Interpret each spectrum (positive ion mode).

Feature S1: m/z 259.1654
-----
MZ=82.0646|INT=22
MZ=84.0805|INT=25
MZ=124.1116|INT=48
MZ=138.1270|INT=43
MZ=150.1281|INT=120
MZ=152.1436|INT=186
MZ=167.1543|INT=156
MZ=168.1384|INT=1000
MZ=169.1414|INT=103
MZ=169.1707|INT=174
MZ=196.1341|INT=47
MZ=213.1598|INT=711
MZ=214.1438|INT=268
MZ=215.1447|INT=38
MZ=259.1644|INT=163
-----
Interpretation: Likely formula C12H22N2O4 ([M+H]+, ion C12H23N2O4+). Likely class: Carboxylic acids and derivatives. tR 17 s.
Assigned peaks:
124.1116 C8H14N+
138.1270 C9H16N+
150.1281 C10H16N+
152.1436 C10H18N+
167.1543 C10H19N2+ (loss of C2H4O4)
168.1384 C10H18NO+ (loss of C2H5NO3)
169.1707 C10H21N2+ (loss of C2H2O4)
196.1341 C11H18NO2+ (loss of CH5NO2)
213.1598 C11H21N2O2+ (loss of CH2O2)
214.1438 C11H20NO3+ (loss of CH3NO)
259.1644 C12H23N2O4+ precursor

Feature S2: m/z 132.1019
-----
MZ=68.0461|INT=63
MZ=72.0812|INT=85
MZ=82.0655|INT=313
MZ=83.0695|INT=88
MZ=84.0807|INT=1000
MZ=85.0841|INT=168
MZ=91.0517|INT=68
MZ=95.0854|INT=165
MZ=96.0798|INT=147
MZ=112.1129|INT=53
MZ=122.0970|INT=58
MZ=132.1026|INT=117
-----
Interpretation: Likely formula C6H13NO2 ([M+H]+, ion C6H14NO2+). tR 18 s.
Assigned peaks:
72.0812 C4H10N+ (loss of C2H4O2)
82.0655 C5H8N+ (loss of CH6O2)
84.0807 C5H10N+ (loss of CH4O2)
132.1026 C6H14NO2+ precursor

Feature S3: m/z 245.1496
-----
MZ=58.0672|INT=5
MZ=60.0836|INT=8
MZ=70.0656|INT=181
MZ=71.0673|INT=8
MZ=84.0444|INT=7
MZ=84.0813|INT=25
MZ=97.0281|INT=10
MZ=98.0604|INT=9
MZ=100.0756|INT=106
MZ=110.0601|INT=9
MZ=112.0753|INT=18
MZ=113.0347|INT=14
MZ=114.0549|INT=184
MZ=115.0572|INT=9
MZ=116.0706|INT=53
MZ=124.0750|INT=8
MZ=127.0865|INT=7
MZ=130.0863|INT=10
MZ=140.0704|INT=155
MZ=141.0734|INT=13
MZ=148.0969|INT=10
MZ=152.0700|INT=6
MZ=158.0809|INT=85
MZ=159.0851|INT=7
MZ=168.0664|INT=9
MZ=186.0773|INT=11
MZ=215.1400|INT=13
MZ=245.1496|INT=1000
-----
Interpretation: Likely formula C11H21N2O4 ([M]+, ion C11H21N2O4+). Likely class: Carboxylic acids and derivatives. tR 20 s.
Assigned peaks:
70.0656 C4H8N+
84.0813 C5H10N+
97.0281 C5H5O2+
98.0604 C5H8NO+
100.0756 C5H10NO+
110.0601 C6H8NO+
112.0753 C6H10NO+
113.0347 C4H5N2O2+
114.0549 C5H8NO2+
116.0706 C5H10NO2+
124.0750 C7H10NO+
130.0863 C6H12NO2+
140.0704 C7H10NO2+
148.0969 C6H14NO3+ (loss of C5H7NO)
158.0809 C7H12NO3+ (loss of C4H9NO)
168.0664 C8H10NO3+ (loss of C3H11NO)
215.1400 C10H19N2O3+ (loss of CH2O)
245.1496 C11H21N2O4+ precursor
Candidates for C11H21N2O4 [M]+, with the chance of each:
18% C[N+](C)(C)C(CO)C(=O)N1CCCC1C(=O)O (in silico)
82% other

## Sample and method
Sample origin: Acinonyx jubatus
Acquired on: maXis
Preparation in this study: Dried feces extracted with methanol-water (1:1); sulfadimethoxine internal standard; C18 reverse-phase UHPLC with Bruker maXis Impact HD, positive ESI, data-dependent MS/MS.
Sample: material: feces; method: C18 positive ESI maXis; health: healthy; treatment: diet change to new meat diet
Title: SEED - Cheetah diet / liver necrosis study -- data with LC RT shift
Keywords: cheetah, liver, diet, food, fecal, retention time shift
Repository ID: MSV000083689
